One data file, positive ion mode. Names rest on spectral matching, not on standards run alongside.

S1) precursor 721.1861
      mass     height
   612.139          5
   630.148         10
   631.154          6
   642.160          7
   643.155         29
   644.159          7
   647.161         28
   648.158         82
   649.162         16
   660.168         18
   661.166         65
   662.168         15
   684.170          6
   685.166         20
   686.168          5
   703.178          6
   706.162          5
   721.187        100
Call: Best formula C28H29FN8O14 as [M+H]+; not identified further. Elutes at 359 s.
Peak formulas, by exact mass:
612.139 C27H23FN5O11+
630.148 C27H25FN5O12+
642.160 C27H25FN7O11+
647.161 C26H27N6O14+
648.158 C27H27FN5O13+
660.168 C27H27FN7O12+
661.166 C26H26FN8O12+
685.166 C28H26FN8O12+
703.178 C28H28FN8O13+
721.187 C28H30FN8O14+ (precursor)

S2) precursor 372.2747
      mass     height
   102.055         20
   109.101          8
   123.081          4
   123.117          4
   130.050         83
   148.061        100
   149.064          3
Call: Ion C20H38NO5+, likely [M+H]+ of C20H37NO5; structure open. Class: Carboxylic acids and derivatives. Elutes at 449 s.
Possible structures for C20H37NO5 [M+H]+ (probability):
2-(pentadecanoylamino)pentanedioic acid, CCCCCCCCCCCCCCC(=O)NC(CCC(=O)O)C(=O)O (in silico) 0.10
something else 0.90
Peak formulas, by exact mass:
102.055 C4H8NO2+
109.101 C8H13+
123.081 C8H11O+
123.117 C9H15+
130.050 C5H8NO3+
148.061 C5H10NO4+

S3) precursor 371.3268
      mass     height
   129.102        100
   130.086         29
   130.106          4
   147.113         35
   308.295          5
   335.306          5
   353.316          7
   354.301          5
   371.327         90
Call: The ion is C21H43N2O3+. Class: Carboxylic acids and derivatives. Elutes at 384 s.
Peak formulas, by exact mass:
129.102 C6H13N2O+
130.086 C6H12NO2+
147.113 C6H15N2O2+
308.295 C20H38NO+
335.306 C21H39N2O+
353.316 C21H41N2O2+
354.301 C21H40NO3+
371.327 C21H43N2O3+ (precursor)

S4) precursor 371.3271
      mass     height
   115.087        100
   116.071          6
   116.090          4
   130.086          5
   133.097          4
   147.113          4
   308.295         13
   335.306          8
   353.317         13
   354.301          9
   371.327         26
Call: The ion is C21H43N2O3+. Class: Carboxylic acids and derivatives. Elutes at 405 s.
Peak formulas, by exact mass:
115.087 C5H11N2O+
116.071 C5H10NO2+
130.086 C6H12NO2+
147.113 C6H15N2O2+
308.295 C20H38NO+
335.306 C21H39N2O+
353.317 C21H41N2O2+
354.301 C21H40NO3+
371.327 C21H43N2O3+ (precursor)

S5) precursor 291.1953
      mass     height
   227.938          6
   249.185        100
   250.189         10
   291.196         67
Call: The ion is C18H27O3+. Elutes at 429 s.
Peak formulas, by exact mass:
249.185 C16H25O2+
291.196 C18H27O3+ (precursor)

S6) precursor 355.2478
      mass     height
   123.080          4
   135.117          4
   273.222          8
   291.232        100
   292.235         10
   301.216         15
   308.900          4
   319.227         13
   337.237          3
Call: Ion C20H35O5+, likely [M+H]+ of C20H34O5; structure open. Elutes at 358 s.
Possible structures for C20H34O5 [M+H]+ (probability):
CCCCCCC=CC1CCC(=O)C1CCCCCC(O)(O)C(=O)O 0.06
CCCCCC(O)C=CC1CCC(=O)C1CCCCCC(O)C(=O)O 0.03
Dihydropertusaric acid, CC(=O)CCCCCCCCCCCCC1OC(=O)C(C)C1C(=O)O 0.03
CCCCCCC=CC1C(O)CC(=O)C1CCCCCC(O)C(=O)O 0.03
13,14-dihydro-15-keto Prostaglandin E1, CCCCCC(=O)CCC1C(O)CC(=O)C1CCCCCCC(=O)O 0.03
something else 0.82
Peak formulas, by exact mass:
123.080 C8H11O+
273.222 C19H29O+
291.232 C19H31O2+
301.216 C20H29O2+
319.227 C20H31O3+

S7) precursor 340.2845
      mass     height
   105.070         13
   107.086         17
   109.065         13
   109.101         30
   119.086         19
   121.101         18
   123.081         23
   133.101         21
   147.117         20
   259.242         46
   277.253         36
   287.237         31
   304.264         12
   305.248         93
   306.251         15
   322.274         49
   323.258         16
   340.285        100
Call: The ion is C20H38NO3+. Elutes at 450 s.
Peak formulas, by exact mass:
105.070 C8H9+
107.086 C8H11+
109.065 C7H9O+
109.101 C8H13+
119.086 C9H11+
121.101 C9H13+
123.081 C8H11O+
133.101 C10H13+
147.117 C11H15+
259.242 C19H31+
277.253 C19H33O+
287.237 C20H31O+
304.264 C20H34NO+
305.248 C20H33O2+
322.274 C20H36NO2+
323.258 C20H35O3+
340.285 C20H38NO3+ (precursor)

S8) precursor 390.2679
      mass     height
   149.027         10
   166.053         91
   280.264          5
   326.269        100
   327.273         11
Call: Ion C20H40NO4S+, likely [M+H]+ of C20H39NO4S; structure open. Class: Carboxylic acids and derivatives. Elutes at 438 s.
Possible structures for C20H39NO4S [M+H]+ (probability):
4-methylsulfinyl-2-(pentadecanoylamino)butanoic acid, CCCCCCCCCCCCCCC(=O)NC(CCS(C)=O)C(=O)O (in silico) 0.14
something else 0.86
Peak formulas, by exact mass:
149.027 C5H9O3S+
166.053 C5H12NO3S+
280.264 C18H34NO+
326.269 C19H36NO3+

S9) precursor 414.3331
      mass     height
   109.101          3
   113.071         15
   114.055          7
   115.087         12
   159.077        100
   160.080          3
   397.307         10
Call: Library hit: Citrulline-C16:0; C22H43N3O4; [M+H]+; CCCCCCCCCCCCCCCC(=O)NC(CCCNC(N)=O)C(=O)O. The spectrum does not place double bonds or branches. Elutes at 449 s.
Peak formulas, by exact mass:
109.101 C8H13+
113.071 C5H9N2O+
114.055 C5H8NO2+
115.087 C5H11N2O+
159.077 C6H11N2O3+
397.307 C22H41N2O4+

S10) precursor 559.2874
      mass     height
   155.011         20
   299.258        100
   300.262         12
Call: The ion is C24H48O12P+. Elutes at 418 s.
Peak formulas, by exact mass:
155.011 C3H8O5P+
299.258 C18H35O3+

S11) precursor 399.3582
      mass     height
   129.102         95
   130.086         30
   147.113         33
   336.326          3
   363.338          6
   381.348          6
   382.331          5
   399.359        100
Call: Ion C23H47N2O3+, likely [M+H]+ of C23H46N2O3; structure open. Class: Carboxylic acids and derivatives. Elutes at 421 s.
Peak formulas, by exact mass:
129.102 C6H13N2O+
130.086 C6H12NO2+
147.113 C6H15N2O2+
363.338 C23H43N2O+
381.348 C23H45N2O2+
382.331 C23H44NO3+
399.359 C23H47N2O3+ (precursor)

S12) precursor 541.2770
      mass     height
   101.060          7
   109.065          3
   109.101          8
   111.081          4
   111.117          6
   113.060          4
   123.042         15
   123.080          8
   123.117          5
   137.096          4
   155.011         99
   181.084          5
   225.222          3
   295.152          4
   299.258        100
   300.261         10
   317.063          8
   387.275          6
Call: The ion is C24H46O11P+. Another ion of the same compound would help confirm this. Elutes at 418 s.
Peak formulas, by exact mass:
101.060 C5H9O2+
109.101 C8H13+
111.081 C7H11O+
111.117 C8H15+
113.060 C6H9O2+
123.080 C8H11O+
123.117 C9H15+
155.011 C3H8O5P+
299.258 C18H35O3+
317.063 C9H18O10P+
387.275 C21H39O6+

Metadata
Species: Streptomyces sp. BK340
Instrument: Q Exactive
Sample metadata: material: culture supernatant; medium: R2A; extract: methanol-water (1:1); strain: Streptomyces sp. BK340; method: C18 reverse phase, positive mode, Q Exactive
Study: Populus trees 153 microbial isolates
